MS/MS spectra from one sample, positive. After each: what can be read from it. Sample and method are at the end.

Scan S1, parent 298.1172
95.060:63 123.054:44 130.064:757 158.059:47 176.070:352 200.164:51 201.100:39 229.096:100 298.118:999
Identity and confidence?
Tentative composition C16H16N3O3+. (p = 0.68). Eluted at 355 s.
Peak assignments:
95.060: C5H7N2+
123.054: C6H7N2O+ loss of C10H9NO2
130.064: C9H8N+ loss of C7H8N2O3
158.059: C10H8NO+ loss of C6H8N2O2
176.070: C10H10NO2+ loss of C6H6N2O
229.096: C13H13N2O2+ loss of C3H3NO
298.118: C16H16N3O3+ precursor

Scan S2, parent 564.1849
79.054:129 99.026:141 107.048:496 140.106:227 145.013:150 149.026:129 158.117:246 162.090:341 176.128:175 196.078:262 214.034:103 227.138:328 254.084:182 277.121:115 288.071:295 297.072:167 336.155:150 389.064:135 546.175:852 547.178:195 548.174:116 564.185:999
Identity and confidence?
C23H38N3O7S3+; most likely C23H37N3O7S3 as [M+H]+. No structure assigned. Class: Peptidomimetics. (p = 0.98). Eluted at 369 s.
Peak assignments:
79.054: C6H7+
99.026: C5H7S+
107.048: C7H7O+
140.106: C8H14NO+
149.026: C5H9O3S+
158.117: C8H16NO2+
162.090: C10H12NO+
176.128: C8H18NO3+
196.078: C10H14NOS+
227.138: C11H19N2O3+
254.084: C12H16NO3S+
288.071: C12H18NO3S2+
336.155: C17H26N3S2+
389.064: C15H21N2O4S3+ loss of C8H17NO3
546.175: C23H36N3O6S3+ loss of H2O
564.185: C23H38N3O7S3+ precursor

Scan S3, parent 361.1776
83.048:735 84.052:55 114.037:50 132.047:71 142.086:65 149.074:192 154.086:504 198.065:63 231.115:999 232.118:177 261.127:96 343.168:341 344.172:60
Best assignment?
C16H29N2O5S+; most likely C16H28N2O5S as [M+H]+. No structure assigned. Class: Fatty Acyls. (p = 0.96). Eluted at 371 s.
Peak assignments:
83.048: C5H7O+
114.037: C5H8NS+
132.047: C5H10NOS+
142.086: C7H12NO2+
149.074: C5H13N2OS+
154.086: C8H12NO2+
231.115: C10H19N2O2S+ loss of C6H10O3
Chance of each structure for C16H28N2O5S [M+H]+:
30% CC(C)=CC(=O)SCCNC(=O)CCNC(=O)C(O)C(C)(C)CO
4% CCC=CC(=O)N(CCC(=O)NCCS)C(=O)C(O)C(C)(C)CO
3% CCC=CC(=O)SCCNC(=O)CCNC(=O)C(O)C(C)(C)CO (in silico)
63% none of these

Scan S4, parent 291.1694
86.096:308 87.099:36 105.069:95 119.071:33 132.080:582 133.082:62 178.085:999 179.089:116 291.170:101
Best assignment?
C16H23N2O3+; most likely C16H22N2O3 as [M+H]+. No structure assigned. Class: Carboxylic acids and derivatives. (p = 0.99). Eluted at 380 s.
Peak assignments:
86.096: C5H12N+
105.069: C8H9+ loss of C8H14N2O3
132.080: C9H10N+ loss of C7H13NO3
178.085: C10H12NO2+ loss of C6H11NO
291.170: C16H23N2O3+ precursor
Chance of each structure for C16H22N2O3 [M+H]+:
8% CCC(C)C(N)C(=O)N1Cc2ccccc2CC1C(=O)O
8% CC(C)CC(N)C(=O)N1Cc2ccccc2CC1C(=O)O
84% none of these

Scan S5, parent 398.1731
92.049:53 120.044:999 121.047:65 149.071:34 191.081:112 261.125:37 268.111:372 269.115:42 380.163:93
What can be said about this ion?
C18H28N3O5S+; most likely C18H27N3O5S as [M+H]+. No structure assigned. (p = 0.99). Eluted at 383 s.
Peak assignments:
92.049: C6H6N+
120.044: C7H6NO+
191.081: C10H11N2O2+
268.111: C12H18N3O2S+ loss of C6H10O3
380.163: C18H26N3O4S+ loss of H2O
Chance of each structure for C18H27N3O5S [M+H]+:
13% CC(C)(CO)C(O)C(=O)NCCC(=O)NCCSC(=O)c1ccccc1N (in silico)
3% CC(C)(CO)C(O)C(=O)NCCC(=O)NCCSC(=O)c1ccc(N)cc1 (in silico)
84% none of these

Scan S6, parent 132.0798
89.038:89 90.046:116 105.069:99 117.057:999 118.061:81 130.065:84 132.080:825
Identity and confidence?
The ion is C9H10N+. Class: Indoles and derivatives. (p = 1.00). Eluted at 404 s.
Peak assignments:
89.038: C7H5+ loss of C2H5N
90.046: C7H6+•
105.069: C8H9+ loss of HCN
117.057: C8H7N+•
132.080: C9H10N+ precursor

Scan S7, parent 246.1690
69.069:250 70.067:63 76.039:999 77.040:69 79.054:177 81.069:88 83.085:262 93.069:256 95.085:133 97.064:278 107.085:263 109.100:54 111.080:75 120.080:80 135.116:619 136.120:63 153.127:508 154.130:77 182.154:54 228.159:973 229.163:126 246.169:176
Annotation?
[M+H]+, C12H23NO4, CCCCCCCC(O)CC(=O)NCC(=O)O, 3-hydroxydecanoyl glycine [level 2]. Eluted at 423 s.
Peak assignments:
69.069: C5H9+ loss of C7H15NO4
76.039: C2H6NO2+ loss of C10H18O2
79.054: C6H7+ loss of C6H17NO4
81.069: C6H9+ loss of C6H15NO4
83.085: C6H11+ loss of C6H13NO4
93.069: C7H9+ loss of C5H15NO4
95.085: C7H11+ loss of C5H13NO4
97.064: C6H9O+ loss of C6H15NO3
107.085: C8H11+ loss of C4H13NO4
109.100: C8H13+ loss of C4H11NO4
111.080: C7H11O+ loss of C5H13NO3
135.116: C10H15+ loss of C2H9NO4
153.127: C10H17O+ loss of C2H7NO3
182.154: C11H20NO+ loss of CH2O2 + H2O
228.159: C12H22NO3+ loss of H2O
246.169: C12H24NO4+ precursor

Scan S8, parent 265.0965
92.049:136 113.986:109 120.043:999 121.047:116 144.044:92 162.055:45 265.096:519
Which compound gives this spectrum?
C16H13N2O2+; most likely C16H12N2O2 as [M+H]+. No structure assigned. (p = 0.96). Eluted at 425 s.
Peak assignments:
92.049: C6H6N+ loss of C10H7NO2
120.043: C7H6NO+ loss of C9H7NO
144.044: C9H6NO+ loss of C7H7NO
162.055: C9H8NO2+ loss of C7H5N
265.096: C16H13N2O2+ precursor

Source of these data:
Source: Burkholderia
Instrument: impact
Sample: medium: LB; extract: ethyl acetate; time: 48 h; strain: Burkholderia thailandensis E264
Project: Burkholderia trimethoprim LB
Tags: Burkholderia, Trimethoprim
Repository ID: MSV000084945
